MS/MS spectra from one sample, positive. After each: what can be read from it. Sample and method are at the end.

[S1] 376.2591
0-25%: [292.202 [C16H26N3O2+ (loss of C5H8O)], 209.128 [C11H17N2O2+], 302.186 [C17H24N3O2+ (loss of C4H10O)], 275.175 [C16H23N2O2+], 218.129 [C12H16N3O+], 125.071 [C6H9N2O+], 210.131, 191.117 [C11H15N2O+], 358.249]
25-100%: [376.259 [precursor]]
Annotation: Composition C21H34N3O3+; not identified further. Class: Benzene and substituted derivatives. It comes off at 633 s.

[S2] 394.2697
0-25%: [84.081 [C5H10N+], 86.097 [C5H12N+], 302.186 [C19H26O3+•], 184.133 [C10H18NO2+], 292.202 [C16H26N3O2+], 156.139 [C9H18NO+], 72.081 [C4H10N+], 275.176]
25-100%: [376.259 [C21H34N3O3+ (loss of H2O)], 211.144 [C11H19N2O2+]]
Annotation: Ion formula probably C21H36N3O4+. Another ion of the same compound would help confirm this. It comes off at 637 s.

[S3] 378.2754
0-25%: [168.101 [C9H14NO2+], 86.096 [C5H12N+], 100.039 [C4H6NO2+], 285.145, 185.129 [C9H17N2O2+], 367.295, 203.139 [C9H19N2O3+]]
25-100%: [110.071 [C5H8N3+], 378.275 [precursor], 156.077 [C6H10N3O2+]]
Annotation: Likely formula C21H35N3O3 ([M+H]+, ion C21H36N3O3+). It comes off at 651 s.

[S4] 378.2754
0-25%: [86.097 [C5H12N+], 168.102 [C9H14NO2+], 100.039 [C4H6NO2+], 111.074, 185.128 [C9H17N2O2+], 285.145, 95.061 [C5H7N2+]]
25-100%: [110.071 [C5H8N3+], 378.275 [precursor], 156.077 [C6H10N3O2+]]
Annotation: Likely formula C21H35N3O3 ([M+H]+, ion C21H36N3O3+). Class: Carboxylic acids and derivatives. It comes off at 652 s.

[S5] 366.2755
0-25%: [347.307, 84.081 [C5H10N+], 130.086 [C6H12NO2+]]
25-100%: [110.071 [C5H8N3+], 156.076 [C6H10N3O2+]]
Annotation: Likely formula C20H35N3O3 ([M+H]+, ion C20H36N3O3+). Class: Carboxylic acids and derivatives. It comes off at 653 s.
Structure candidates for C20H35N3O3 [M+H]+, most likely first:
C14:0 N-Acyl Histidine, CCCCCCCCCCCCCC(=O)NC(Cc1cnc[nH]1)C(=O)O (14%)
none of these (86%)

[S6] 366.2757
0-25%: [347.306, 84.081 [C5H10N+], 130.086 [C6H12NO2+], 95.060 [C5H7N2+]]
25-100%: [110.071 [C5H8N3+], 156.076 [C6H10N3O2+]]
Annotation: Likely formula C20H35N3O3 ([M+H]+, ion C20H36N3O3+). Class: Carboxylic acids and derivatives. It comes off at 654 s.
Structure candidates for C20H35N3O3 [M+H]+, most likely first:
C14:0 N-Acyl Histidine, CCCCCCCCCCCCCC(=O)NC(Cc1cnc[nH]1)C(=O)O (14%)
none of these (86%)

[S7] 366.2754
0-25%: [84.081 [C5H10N+], 347.305, 130.086 [C6H12NO2+], 95.060 [C5H7N2+]]
25-100%: [110.071 [C5H8N3+], 156.076 [C6H10N3O2+]]
Annotation: Likely formula C20H35N3O3 ([M+H]+, ion C20H36N3O3+). Class: Carboxylic acids and derivatives. It comes off at 655 s.
Structure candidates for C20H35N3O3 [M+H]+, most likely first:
C14:0 N-Acyl Histidine, CCCCCCCCCCCCCC(=O)NC(Cc1cnc[nH]1)C(=O)O (14%)
none of these (86%)

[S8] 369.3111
0-25%: [110.071, 144.066 [C6H10NO3+], 137.045, 121.101 [C9H13+], 95.086, 81.070]
25-100%: [84.081 [C5H10N+], 369.310 [precursor], 130.086 [C6H12NO2+], 100.076 [C5H10NO+]]
Annotation: Likely formula C21H40N2O3 ([M+H]+, ion C21H41N2O3+). Class: Carboxylic acids and derivatives. It comes off at 656 s.

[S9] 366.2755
0-25%: [84.081 [C5H10N+], 130.086 [C6H12NO2+], 95.060 [C5H7N2+], 83.060, 144.066, 348.265]
25-100%: [110.071 [C5H8N3+], 366.275 [precursor], 156.077 [C6H10N3O2+]]
Annotation: Likely formula C20H35N3O3 ([M+H]+, ion C20H36N3O3+). Class: Carboxylic acids and derivatives. It comes off at 659 s.
Structure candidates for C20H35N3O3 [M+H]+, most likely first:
C14:0 N-Acyl Histidine, CCCCCCCCCCCCCC(=O)NC(Cc1cnc[nH]1)C(=O)O (14%)
none of these (86%)

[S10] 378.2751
0-25%: [111.074, 95.061 [C5H7N2+], 83.060 [C4H7N2+], 93.045 [C5H5N2+], 332.269]
25-100%: [110.071 [C5H8N3+], 378.274 [precursor], 156.077 [C6H10N3O2+]]
Annotation: Likely formula C21H35N3O3 ([M+H]+, ion C21H36N3O3+). It comes off at 661 s.

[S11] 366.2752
0-25%: [84.081 [C5H10N+], 130.086 [C6H12NO2+], 95.061 [C5H7N2+], 83.061, 144.065]
25-100%: [110.071 [C5H8N3+], 366.275 [precursor], 156.076 [C6H10N3O2+]]
Annotation: Likely formula C20H35N3O3 ([M+H]+, ion C20H36N3O3+). Class: Carboxylic acids and derivatives. It comes off at 661 s.
Structure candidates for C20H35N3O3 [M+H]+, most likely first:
C14:0 N-Acyl Histidine, CCCCCCCCCCCCCC(=O)NC(Cc1cnc[nH]1)C(=O)O (14%)
none of these (86%)

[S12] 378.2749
0-25%: [111.074, 95.060 [C5H7N2+], 83.060 [C4H7N2+], 93.045 [C5H5N2+], 332.270]
25-100%: [110.071 [C5H8N3+], 378.274 [precursor], 156.076 [C6H10N3O2+]]
Annotation: Likely formula C21H35N3O3 ([M+H]+, ion C21H36N3O3+). It comes off at 662 s.

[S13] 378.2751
0-25%: [111.074, 95.061 [C5H7N2+], 83.060 [C4H7N2+], 93.045]
25-100%: [110.071 [C5H8N3+], 378.275 [precursor], 156.076 [C6H10N3O2+]]
Annotation: Likely formula C21H35N3O3 ([M+H]+, ion C21H36N3O3+). Class: Carboxylic acids and derivatives. It comes off at 663 s.

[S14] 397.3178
0-25%: [116.070 [C5H10NO2+], 70.065 [C4H8N+], 158.092 [C6H12N3O2+], 175.119 [C6H15N4O2+], 112.087 [C5H10N3+], 130.097 [C5H12N3O+], 86.097 [C5H12N+], 121.101 [C9H13+], 83.086 [C6H11+]]
25-100%: [397.316 [precursor]]
Annotation: Likely formula C21H40N4O3 ([M+H]+, ion C21H41N4O3+). Class: Carboxylic acids and derivatives. It comes off at 666 s.

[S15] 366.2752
0-25%: [84.081 [C5H10N+], 111.074, 95.060 [C5H7N2+], 83.061 [C4H7N2+], 130.086, 93.045]
25-100%: [110.071 [C5H8N3+], 366.275 [precursor], 156.077 [C6H10N3O2+]]
Annotation: Likely formula C20H35N3O3 ([M+H]+, ion C20H36N3O3+). Class: Carboxylic acids and derivatives. It comes off at 668 s.
Structure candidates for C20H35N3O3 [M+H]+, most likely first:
C14:0 N-Acyl Histidine, CCCCCCCCCCCCCC(=O)NC(Cc1cnc[nH]1)C(=O)O (14%)
none of these (86%)

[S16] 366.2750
0-25%: [84.081 [C5H10N+], 111.074, 95.060 [C5H7N2+], 83.060 [C4H7N2+], 130.086]
25-100%: [110.071 [C5H8N3+], 366.275 [precursor], 156.077 [C6H10N3O2+]]
Annotation: Likely formula C20H35N3O3 ([M+H]+, ion C20H36N3O3+). Class: Carboxylic acids and derivatives. It comes off at 669 s.
Structure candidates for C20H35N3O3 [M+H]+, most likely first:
C14:0 N-Acyl Histidine, CCCCCCCCCCCCCC(=O)NC(Cc1cnc[nH]1)C(=O)O (14%)
none of these (86%)

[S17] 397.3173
0-25%: [158.092 [C6H12N3O2+], 70.065 [C4H8N+], 175.119 [C6H15N4O2+], 112.087 [C5H10N3+], 130.097 [C5H12N3O+], 338.269 [C20H36NO3+ (loss of CH5N3)], 121.101 [C9H13+], 83.086 [C6H11+]]
25-100%: [397.317 [precursor], 116.071 [C5H10NO2+]]
Annotation: Likely formula C21H40N4O3 ([M+H]+, ion C21H41N4O3+). Class: Carboxylic acids and derivatives. It comes off at 673 s.

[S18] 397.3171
0-25%: [158.092 [C6H12N3O2+], 70.065 [C4H8N+], 175.119 [C6H15N4O2+], 112.087 [C5H10N3+], 130.097 [C5H12N3O+], 338.269 [C20H36NO3+ (loss of CH5N3)], 121.101 [C9H13+], 83.086 [C6H11+]]
25-100%: [397.317 [precursor], 116.070 [C5H10NO2+]]
Annotation: Likely formula C21H40N4O3 ([M+H]+, ion C21H41N4O3+). Class: Carboxylic acids and derivatives. It comes off at 675 s.

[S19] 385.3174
0-25%: [116.071 [C5H10NO2+], 158.092 [C6H12N3O2+], 175.119 [C6H15N4O2+], 70.065 [C4H8N+], 112.087 [C5H10N3+], 326.269 [C19H36NO3+ (loss of CH5N3)], 130.097 [C5H12N3O+], 95.086 [C7H11+], 84.080 [C5H10N+]]
25-100%: [385.316 [precursor]]
Annotation: Likely formula C20H40N4O3 ([M+H]+, ion C20H41N4O3+). It comes off at 675 s.
Structure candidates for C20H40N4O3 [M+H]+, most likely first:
C14:0 N-Acyl Arginine, CCCCCCCCCCCCCC(=O)NC(CCCN=C(N)N)C(=O)O (27%)
none of these (73%)

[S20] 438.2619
0-25%: [420.251 [C20H39NO6P+ (loss of H2O)], 266.248 [C17H32NO+], 377.209 [C18H34O6P+ (loss of C2H7NO)], 83.086 [C6H11+], 121.102 [C9H13+], 216.063 [C5H15NO6P+], 98.984 [H4O4P+], 155.010 [C3H8O5P+]]
25-100%: [297.242 [C18H33O3+], 438.261 [precursor]]
Annotation: Fragments are those of a lysophosphatidylethanolamine. Mass fits LPE 15:1, C20H40NO7P, as [M+H]+. It comes off at 675 s.

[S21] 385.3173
0-25%: [158.092 [C6H12N3O2+], 116.071 [C5H10NO2+], 175.119 [C6H15N4O2+], 70.065 [C4H8N+], 112.087 [C5H10N3+], 326.271 [C19H36NO3+ (loss of CH5N3)], 130.097 [C5H12N3O+], 95.086 [C7H11+], 72.081 [C4H10N+]]
25-100%: [385.317 [precursor]]
Annotation: [M+H]+ of C14:0 N-Acyl Arginine (C20H40N4O3); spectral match. CCCCCCCCCCCCCC(=O)NC(CCCN=C(N)N)C(=O)O Chain isomers are possible. It comes off at 677 s.

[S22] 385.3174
0-25%: [70.065 [C4H8N+], 175.119 [C6H15N4O2+], 112.087 [C5H10N3+], 130.097 [C5H12N3O+], 326.269 [C19H36NO3+ (loss of CH5N3)], 95.086 [C7H11+], 72.081 [C4H10N+]]
25-100%: [385.317 [precursor], 158.092 [C6H12N3O2+], 116.071 [C5H10NO2+]]
Annotation: Likely formula C20H40N4O3 ([M+H]+, ion C20H41N4O3+). Class: Carboxylic acids and derivatives. It comes off at 678 s.
Structure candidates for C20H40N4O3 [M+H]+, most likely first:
C14:0 N-Acyl Arginine, CCCCCCCCCCCCCC(=O)NC(CCCN=C(N)N)C(=O)O (27%)
none of these (73%)

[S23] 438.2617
0-25%: [420.251 [C20H39NO6P+ (loss of H2O)], 266.248 [C17H32NO+], 83.086 [C6H11+], 377.209 [C18H34O6P+ (loss of C2H7NO)], 121.101 [C9H13+], 216.064 [C5H15NO6P+], 98.984 [H4O4P+], 155.011]
25-100%: [297.242 [C18H33O3+], 438.261 [precursor]]
Annotation: Lipid: LPE 15:1 (C20H40NO7P, [M+H]+). It comes off at 678 s.

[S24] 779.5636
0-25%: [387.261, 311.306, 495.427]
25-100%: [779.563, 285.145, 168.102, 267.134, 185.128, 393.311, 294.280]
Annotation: No confident match or formula. It comes off at 681 s.

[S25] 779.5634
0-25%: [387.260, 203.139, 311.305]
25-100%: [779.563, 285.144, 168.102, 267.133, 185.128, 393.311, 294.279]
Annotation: Not annotated. It comes off at 682 s.

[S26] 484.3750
0-25%: [365.316 [C22H41N2O2+], 147.113 [C6H15N2O2+], 101.108]
25-100%: [129.102 [C6H13N2O+], 84.081 [C5H10N+], 484.374 [precursor]]
Annotation: Likely formula C26H49N3O5 ([M+H]+, ion C26H50N3O5+). Class: Carboxylic acids and derivatives. It comes off at 684 s.
Structure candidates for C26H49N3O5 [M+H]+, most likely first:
CCCCCCC=CCCCCCCCC(=O)NC(CCCCN)C(=O)NC(C(=O)O)C(C)O (in silico) (14%)
CCCCCCC=CCCCCCCCC(=O)NC(C(=O)NC(CCCCN)C(=O)O)C(C)O (in silico) (4%)
none of these (82%)

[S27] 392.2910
0-25%: [86.096 [C5H12N+], 168.102 [C9H14NO2+], 100.039 [C4H6NO2+], 285.144, 111.074, 185.128 [C9H17N2O2+], 83.061]
25-100%: [110.071 [C5H8N3+], 392.290, 156.077 [C6H10N3O2+]]
Annotation: Composition C22H38N3O3+; not identified further. Class: Carboxylic acids and derivatives. It comes off at 685 s.

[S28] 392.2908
0-25%: [111.074, 168.102 [C9H14NO2+], 83.060 [C4H7N2+], 95.060 [C5H7N2+], 86.097 [C5H12N+], 100.039]
25-100%: [110.071 [C5H8N3+], 392.290, 156.077 [C6H10N3O2+]]
Annotation: Composition C22H38N3O3+; not identified further. It comes off at 686 s.

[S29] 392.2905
0-25%: [111.074, 95.061 [C5H7N2+], 83.060 [C4H7N2+], 93.045, 168.102, 100.039, 86.097]
25-100%: [110.071 [C5H8N3+], 392.290 [precursor], 156.077 [C6H10N3O2+]]
Annotation: Composition C22H38N3O3+; not identified further. It comes off at 688 s.

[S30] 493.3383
0-25%: [168.101 [C9H14NO2+], 95.061]
25-100%: [110.071 [C5H8N3+], 493.338 [precursor], 156.077 [C6H10N3O2+]]
Annotation: Composition C26H45N4O5+; not identified further. It comes off at 688 s.

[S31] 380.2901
0-25%: [156.076 [C6H10N3O2+], 280.263 [C18H34NO+], 100.076 [C5H10NO+], 81.070, 93.070]
25-100%: [84.081 [C5H10N+], 110.071 [C5H8N3+], 130.086 [C6H12NO2+], 380.290 [precursor]]
Annotation: Likely formula C21H37N3O3 ([M+H]+, ion C21H38N3O3+). Class: Carboxylic acids and derivatives. It comes off at 697 s.

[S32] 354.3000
0-25%: [354.301 [precursor], 308.295 [C20H38NO+ (loss of CH2O2)], 113.059 [C6H9O2+], 102.091 [C5H12NO+]]
25-100%: [130.086 [C6H12NO2+], 84.081 [C5H10N+]]
Annotation: Likely formula C21H39NO3 ([M+H]+, ion C21H40NO3+). Class: Carboxylic acids and derivatives. It comes off at 699 s.

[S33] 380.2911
0-25%: [100.076 [C5H10NO+], 83.061 [C4H7N2+], 280.263 [C18H34NO+], 95.060 [C5H7N2+], 334.286]
25-100%: [110.071 [C5H8N3+], 84.081 [C5H10N+], 380.290 [precursor], 156.076 [C6H10N3O2+], 130.086 [C6H12NO2+]]
Annotation: Likely formula C21H37N3O3 ([M+H]+, ion C21H38N3O3+). Class: Carboxylic acids and derivatives. It comes off at 700 s.

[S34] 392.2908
0-25%: [111.074, 95.061 [C5H7N2+], 83.061 [C4H7N2+], 93.045, 168.102, 84.081, 100.039]
25-100%: [110.071 [C5H8N3+], 392.290 [precursor], 156.077 [C6H10N3O2+]]
Annotation: Likely formula C22H37N3O3 ([M+H]+, ion C22H38N3O3+). It comes off at 702 s.

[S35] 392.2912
0-25%: [95.060 [C5H7N2+], 83.060 [C4H7N2+], 93.045, 84.081, 100.040]
25-100%: [110.071 [C5H8N3+], 392.290 [precursor], 156.076 [C6H10N3O2+]]
Annotation: Likely formula C22H37N3O3 ([M+H]+, ion C22H38N3O3+). It comes off at 703 s.

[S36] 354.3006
0-25%: [354.299 [precursor], 84.081 [C5H10N+], 88.039 [C3H6NO2+], 308.295 [C20H38NO+ (loss of CH2O2)], 74.024, 100.112, 113.060]
25-100%: [130.086 [C6H12NO2+]]
Annotation: Likely formula C21H39NO3 ([M+H]+, ion C21H40NO3+). Class: Carboxylic acids and derivatives. It comes off at 703 s.

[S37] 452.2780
0-25%: [434.266 [C21H41NO6P+ (loss of H2O)], 280.263 [C18H34NO+], 95.086 [C7H11+], 81.070 [C6H9+], 121.102 [C9H13+], 135.118 [C10H15+], 107.085]
25-100%: [311.258 [C19H35O3+], 452.276 [precursor]]
Annotation: LPE 16:1, C21H42NO7P, [M+H]+; lysophosphatidylethanolamine by its class-specific fragments. Double-bond position and branching are not determined. It comes off at 704 s.

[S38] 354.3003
0-25%: [88.039 [C3H6NO2+], 354.300 [precursor], 308.294 [C20H38NO+ (loss of CH2O2)], 100.112 [C6H14N+], 74.023 [C2H4NO2+], 113.059]
25-100%: [130.086 [C6H12NO2+], 84.081 [C5H10N+]]
Annotation: Likely formula C21H39NO3 ([M+H]+, ion C21H40NO3+). Class: Carboxylic acids and derivatives. It comes off at 704 s.

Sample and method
Organism: Pseudoalteromonas
MS platform: impact II
Study design: Bacteria isolated from Scleractinia corals were cultured on agar or in broth and extracted, either wet or lyophilized. Extracts were tested for activity against pathogenic Vibrio, relevant to Stony Coral Tissue Loss Disease. Media, solvent and LC-MS blanks are included.
Extract: Lyophilized
Medium: agar
Strain: Cnat-2-18
Dataset: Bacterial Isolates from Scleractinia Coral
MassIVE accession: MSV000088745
